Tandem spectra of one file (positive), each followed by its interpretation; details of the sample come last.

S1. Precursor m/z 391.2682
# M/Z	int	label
57.0704	0.112	C4H9+
69.0702	0.123	C5H9+
71.0859	0.149	C5H11+
83.0856	0.050	C6H11+
89.0597	0.136	C4H9O2+
93.0699	0.081	C7H9+
95.0854	0.074	C7H11+
97.0651	0.044	C6H9O+
99.0439	0.046	C5H7O2+
107.0859	0.081	C8H11+
109.1012	0.057	C8H13+
133.0859	0.054	C6H13O3+
135.1168	0.165	C10H15+
149.0233	1.000	C8H5O3+
153.1275	0.205	C10H17O+
167.0345	0.107	C8H7O4+
197.1536	0.460	C12H21O2+
215.1639	0.049	C12H23O3+
ID: Composition C20H39O7+; not identified further. This ion alone may not settle the call. Elutes at 4.3 min.

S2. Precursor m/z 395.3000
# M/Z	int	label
55.0547	0.133	C4H7+
57.0703	0.178	C4H9+
59.0496	0.135	C3H7O+
69.0702	0.245	C5H9+
81.0699	0.108	C6H9+
83.0856	0.984	C6H11+
87.0442	0.117	C4H7O2+
89.0597	1.000	C4H9O2+
95.0492	0.125	C6H7O+
97.1012	0.186	C7H13+
99.0440	0.170	C5H7O2+
103.0753	0.095	C5H11O2+
133.0859	0.607	C6H13O3+
147.1015	0.127	C7H15O3+
151.0963	0.083	C6H15O4+
153.1275	0.240	C10H17O+
155.0702	0.465	C8H11O3+
177.1122	0.096	C8H17O4+
197.1535	0.137	C12H21O2+
239.1488	0.220	C10H23O6+
303.2160	0.436
333.2275	0.085	C17H33O6+ (loss of C3H10O)
ID: Ion C20H43O7+, likely [M+H]+ of C20H42O7; structure open. Class: Organooxygen compounds. Elutes at 4.3 min.
Chance of each structure for C20H42O7 [M+H]+: OCCCCCCCCCCOCCOCCOCCOCCOCCO (in silico) 0.16; CCCCCCCCC(O)COCCOCCOCCOCCOCCO 0.04; other 0.80

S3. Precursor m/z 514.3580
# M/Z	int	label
69.0702	0.263	C5H9+
81.0701	0.077	C6H9+
83.0856	0.061	C6H11+
87.0441	0.084	C4H7O2+
89.0597	0.627	C4H9O2+
93.0700	0.086	C7H9+
95.0855	0.134	C7H11+
97.0648	0.082	C6H9O+
99.0440	0.083	C5H7O2+
107.0854	0.107	C8H11+
109.1012	0.115	C8H13+
111.1168	0.147	C8H15+
133.0859	0.346	C6H13O3+
135.1167	0.280	C10H15+
153.1274	0.541	C10H17O+
171.1380	0.061	C10H19O2+
177.1124	0.096	C8H17O4+
197.1535	1.000	C12H21O2+
215.1644	0.100	C12H23O3+
259.1895	0.102	C14H27O4+
303.2155	0.082
479.3217	0.268	C24H47O9+ (loss of H2O + NH3)
ID: Ion C24H52NO10+, likely [M+NH4]+ of C24H48O10; structure open. Elutes at 4.3 min.
Chance of each structure for C24H48O10 [M+NH4]+: O=C(CCCCCCCCCO)OCCOCCOCCOCCOCCOCCOCCO (in silico) 0.12; other 0.88

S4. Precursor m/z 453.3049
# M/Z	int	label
69.0702	0.368	C5H9+
81.0700	0.179	C6H9+
83.0856	0.132	C6H11+
87.0441	0.118	C4H7O2+
89.0597	0.670	C4H9O2+
93.0700	0.118	C7H9+
95.0854	0.151	C7H11+
97.0649	0.167	C6H9O+
99.0440	0.135	C5H7O2+
107.0853	0.057	C8H11+
109.1012	0.068	C8H13+
111.1168	0.151	C8H15+
133.0856	0.303	C6H13O3+
135.1170	0.273	C10H15+
153.1274	0.581	C10H17O+
177.1124	0.065	C8H17O4+
197.1536	1.000	C12H21O2+
215.1643	0.040
259.1903	0.122	C14H27O4+
303.2174	0.037
409.4442	0.039
435.2966	0.065	C22H43O8+ (loss of H2O)
ID: Ion C22H45O9+, likely [M+H]+ of C22H44O9; structure open. Class: Fatty Acyls. Elutes at 4.3 min.

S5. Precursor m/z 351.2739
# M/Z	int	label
55.0548	0.140	C4H7+
57.0703	0.185	C4H9+
59.0496	0.060	C3H7O+
69.0702	0.254	C5H9+
71.0859	0.061	C5H11+
81.0700	0.079	C6H9+
83.0856	1.000	C6H11+
89.0597	0.860	C4H9O2+
97.1011	0.226	C7H13+
103.0390	0.055	C4H7O3+
103.0753	0.435	C5H11O2+
107.0702	0.080	C4H11O3+
133.0858	0.347	C6H13O3+
135.1163	0.056	C10H15+
151.0965	0.071	C6H15O4+
153.1273	0.181	C10H17O+
171.1375	0.045	C10H19O2+
177.1121	0.117	C8H17O4+
195.1227	0.332	C8H19O5+
259.1901	0.521
289.2003	0.057	C15H29O5+ (loss of C3H10O)
351.2761	0.061	C18H39O6+ precursor
ID: Ion C18H39O6+, likely [M+H]+ of C18H38O6; structure open. Elutes at 4.2 min.
Chance of each structure for C18H38O6 [M+H]+: OCCCCCCCCCCOCCOCCOCCOCCO (in silico) 0.16; 1-[2-[2-[2-(2-hydroxyethoxy)ethoxy]ethoxy]ethoxy]decan-2-ol, CCCCCCCCC(O)COCCOCCOCCOCCO 0.03; other 0.81

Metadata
Species: Homo sapiens
MS platform: Q Exactive
Preparation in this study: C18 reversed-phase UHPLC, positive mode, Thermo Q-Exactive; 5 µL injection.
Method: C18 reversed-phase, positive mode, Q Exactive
Time: 16:00
Study: SEED - - part 1 Jan 2018
